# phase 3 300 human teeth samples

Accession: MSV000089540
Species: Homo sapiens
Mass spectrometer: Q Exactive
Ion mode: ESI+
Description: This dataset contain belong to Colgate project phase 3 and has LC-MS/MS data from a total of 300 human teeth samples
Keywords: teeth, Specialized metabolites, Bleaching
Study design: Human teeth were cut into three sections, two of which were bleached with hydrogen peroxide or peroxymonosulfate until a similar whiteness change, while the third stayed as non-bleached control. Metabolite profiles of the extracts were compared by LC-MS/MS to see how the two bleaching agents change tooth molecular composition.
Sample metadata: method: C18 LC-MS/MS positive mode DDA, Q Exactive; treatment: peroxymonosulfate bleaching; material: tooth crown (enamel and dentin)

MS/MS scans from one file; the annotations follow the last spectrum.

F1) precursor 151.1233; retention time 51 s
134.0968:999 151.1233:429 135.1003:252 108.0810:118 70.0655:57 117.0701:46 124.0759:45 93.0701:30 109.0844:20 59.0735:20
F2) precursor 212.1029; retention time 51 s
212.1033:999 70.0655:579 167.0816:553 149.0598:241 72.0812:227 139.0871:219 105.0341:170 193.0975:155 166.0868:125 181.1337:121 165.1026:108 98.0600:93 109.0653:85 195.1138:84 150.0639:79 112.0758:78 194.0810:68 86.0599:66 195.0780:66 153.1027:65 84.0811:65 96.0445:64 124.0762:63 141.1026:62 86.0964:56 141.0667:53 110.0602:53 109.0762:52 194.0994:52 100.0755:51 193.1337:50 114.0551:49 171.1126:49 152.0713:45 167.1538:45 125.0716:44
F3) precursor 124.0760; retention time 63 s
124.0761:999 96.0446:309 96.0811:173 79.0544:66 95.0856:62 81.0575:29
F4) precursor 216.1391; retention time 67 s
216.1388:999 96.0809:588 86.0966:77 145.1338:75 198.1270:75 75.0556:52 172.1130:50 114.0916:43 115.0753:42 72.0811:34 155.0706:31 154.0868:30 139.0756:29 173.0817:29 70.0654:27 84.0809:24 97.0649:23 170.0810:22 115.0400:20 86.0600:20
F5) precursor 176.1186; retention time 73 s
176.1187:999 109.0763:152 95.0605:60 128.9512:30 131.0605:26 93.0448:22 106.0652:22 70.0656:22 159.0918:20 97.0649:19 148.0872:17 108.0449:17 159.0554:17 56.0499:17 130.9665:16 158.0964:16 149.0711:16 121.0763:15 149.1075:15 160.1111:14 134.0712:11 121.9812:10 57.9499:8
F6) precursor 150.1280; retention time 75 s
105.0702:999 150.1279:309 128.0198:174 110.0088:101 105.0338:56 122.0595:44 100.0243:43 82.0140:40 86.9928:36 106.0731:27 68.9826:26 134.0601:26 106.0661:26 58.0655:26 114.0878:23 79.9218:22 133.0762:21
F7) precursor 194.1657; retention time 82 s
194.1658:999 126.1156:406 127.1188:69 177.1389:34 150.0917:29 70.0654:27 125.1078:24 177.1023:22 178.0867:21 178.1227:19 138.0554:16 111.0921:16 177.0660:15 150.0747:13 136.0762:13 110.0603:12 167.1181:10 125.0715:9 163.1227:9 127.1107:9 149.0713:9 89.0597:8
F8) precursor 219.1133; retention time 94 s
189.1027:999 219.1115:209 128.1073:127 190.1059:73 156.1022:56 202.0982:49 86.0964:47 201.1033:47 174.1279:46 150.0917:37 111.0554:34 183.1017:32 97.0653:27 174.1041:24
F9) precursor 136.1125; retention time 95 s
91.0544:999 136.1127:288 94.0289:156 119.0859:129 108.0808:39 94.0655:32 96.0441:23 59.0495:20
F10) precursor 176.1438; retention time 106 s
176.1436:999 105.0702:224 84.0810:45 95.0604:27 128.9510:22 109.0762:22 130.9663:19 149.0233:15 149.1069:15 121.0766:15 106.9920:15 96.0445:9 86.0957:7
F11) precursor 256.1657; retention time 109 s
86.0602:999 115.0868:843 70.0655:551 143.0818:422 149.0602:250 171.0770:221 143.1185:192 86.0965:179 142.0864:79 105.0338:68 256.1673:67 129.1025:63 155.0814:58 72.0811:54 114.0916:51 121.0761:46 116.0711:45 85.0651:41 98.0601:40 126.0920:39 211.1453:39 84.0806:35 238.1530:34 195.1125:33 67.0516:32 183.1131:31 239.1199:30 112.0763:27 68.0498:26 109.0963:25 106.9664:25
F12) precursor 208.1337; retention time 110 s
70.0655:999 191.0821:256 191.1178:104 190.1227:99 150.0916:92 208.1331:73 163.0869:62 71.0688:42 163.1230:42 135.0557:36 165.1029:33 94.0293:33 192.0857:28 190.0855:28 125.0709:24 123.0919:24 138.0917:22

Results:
F1 (151.1233): Composition C9H15N2+; not identified further. (p = 1.00).
Fragment ions: 151.1233: C9H15N2+ (precursor); 134.0968: C9H12N+ (NH3 lost); 108.0810: C7H10N+ (C2H5N lost); 70.0655: C4H8N+ (C5H7N lost)
F2 (212.1029): Likely formula C9H13N3O3 ([M+H]+, ion C9H14N3O3+). (p = 0.84).
Fragment ions: 212.1033: C9H14N3O3+ (precursor); 167.0816: C8H11N2O2+ (CH3NO lost); 153.1027: C8H13N2O+ (CHNO2 lost); 152.0713: C8H10NO2+ (CH4N2O lost); 141.1026: C7H13N2O+ (C2HNO2 lost); 141.0667: C6H9N2O2+ (C3H5NO lost); 139.0871: C7H11N2O+ (C2H3NO2 lost); 125.0716: C6H9N2O+ (C3H5NO2 lost); 124.0762: C7H10NO+ (C2H4N2O2 lost); 114.0551: C5H8NO2+ (C4H6N2O lost); 112.0758: C6H10NO+; 110.0602: C6H8NO+; 109.0762: C6H9N2+; 109.0653: C7H9O+; 105.0341: C7H5O+; 100.0755: C5H10NO+; 98.0600: C5H8NO+; 96.0445: C5H6NO+; 86.0964: C5H12N+; 86.0599: C4H8NO+; 84.0811: C5H10N+; 72.0812: C4H10N+; 70.0655: C4H8N+
F3 (124.0760): Composition C7H10NO+; not identified further. (p = 0.91).
Fragment ions: 124.0761: C7H10NO+ (precursor); 96.0811: C6H10N+ (CO lost); 96.0446: C5H6NO+ (C2H4 lost); 79.0544: C6H7+ (CH3NO lost)
Candidates, with the chance of each: 0.19 1-Ethyl-1H-pyrrole-2-carbaldehyde, CCn1cccc1C=O as [M+H]+; 0.04 1-methyl-3,4-dihydro-2H-pyridine-5-carboxylic acid, CN1C=C(C(=O)O)CCC1 as [M+H-H2O]+; 0.77 something else
F4 (216.1391): Composition C14H18NO+; not identified further. (p = 0.99).
Fragment ions: 216.1388: C14H18NO+ (precursor); 172.1130: C12H14N+ (C2H4O lost); 114.0916: C6H12NO+; 96.0809: C6H10N+; 86.0966: C5H12N+; 84.0809: C5H10N+; 72.0811: C4H10N+; 70.0654: C4H8N+
F5 (176.1186): Composition C10H14N3+; not identified further. (p = 0.96).
Fragment ions: 176.1187: C10H14N3+ (precursor); 159.0918: C10H11N2+ (NH3 lost); 149.1075: C9H13N2+ (HCN lost); 148.0872: C8H10N3+ (C2H4 lost); 134.0712: C7H8N3+ (C3H6 lost); 131.0605: C8H7N2+ (C2H7N lost); 121.0763: C7H9N2+ (C3H5N lost); 109.0763: C6H9N2+ (C4H5N lost); 106.0652: C7H8N+ (C3H6N2 lost); 95.0605: C5H7N2+ (C5H7N lost); 93.0448: C5H5N2+ (C5H9N lost); 70.0656: C4H8N+; 56.0499: C3H6N+
F6 (150.1280): Composition C10H16N+; not identified further. (p = 1.00).
Fragment ions: 150.1279: C10H16N+ (precursor); 105.0702: C8H9+ (C2H7N lost)
F7 (194.1657): Composition C11H20N3+; not identified further. Another ion of the same compound would help confirm this. (p = 0.94).
Fragment ions: 194.1658: C11H20N3+ (precursor); 177.1389: C11H17N2+ (NH3 lost); 125.1078: C7H13N2+ (C4H7N lost); 70.0654: C4H8N+
F8 (219.1133): Likely formula C12H14N2O2 ([M+H]+, ion C12H15N2O2+). (p = 0.78).
Fragment ions: 219.1115: C12H15N2O2+ (precursor); 201.1033: C12H13N2O+ (H2O lost); 189.1027: C11H13N2O+ (CH2O lost)
F9 (136.1125): Composition C9H14N+; not identified further. Likely class: Benzene and substituted derivatives. (p = 1.00).
Fragment ions: 136.1127: C9H14N+ (precursor); 119.0859: C9H11+ (NH3 lost); 91.0544: C7H7+ (C2H7N lost)
F10 (176.1438): Composition C12H18N+; not identified further. (p = 1.00).
Fragment ions: 176.1436: C12H18N+ (precursor); 105.0702: C8H9+ (C4H9N lost); 84.0810: C5H10N+ (C7H8 lost)
F11 (256.1657): Best ion formula, uncertain: C12H22N3O3+. Likely class: Carboxylic acids and derivatives. (p = 0.82).
Fragment ions: 256.1673: C12H22N3O3+ (precursor); 171.0770: C7H11N2O3+ (C5H11N lost); 155.0814: C7H11N2O2+; 149.0602: C9H9O2+; 143.1185: C7H15N2O+; 143.0818: C6H11N2O2+; 142.0864: C7H12NO2+; 129.1025: C6H13N2O+; 121.0761: C7H9N2+; 116.0711: C5H10NO2+; 115.0868: C5H11N2O+; 114.0916: C6H12NO+; 105.0338: C7H5O+; 98.0601: C5H8NO+; 86.0965: C5H12N+; 86.0602: C4H8NO+; 85.0651: C5H9O+; 72.0811: C4H10N+; 70.0655: C4H8N+
F12 (208.1337): Composition C12H18NO2+; not identified further. (p = 0.99).
Fragment ions: 208.1331: C12H18NO2+ (precursor); 190.1227: C12H16NO+ (H2O lost); 150.0916: C9H12NO+ (C3H6O lost); 70.0655: C4H8N+
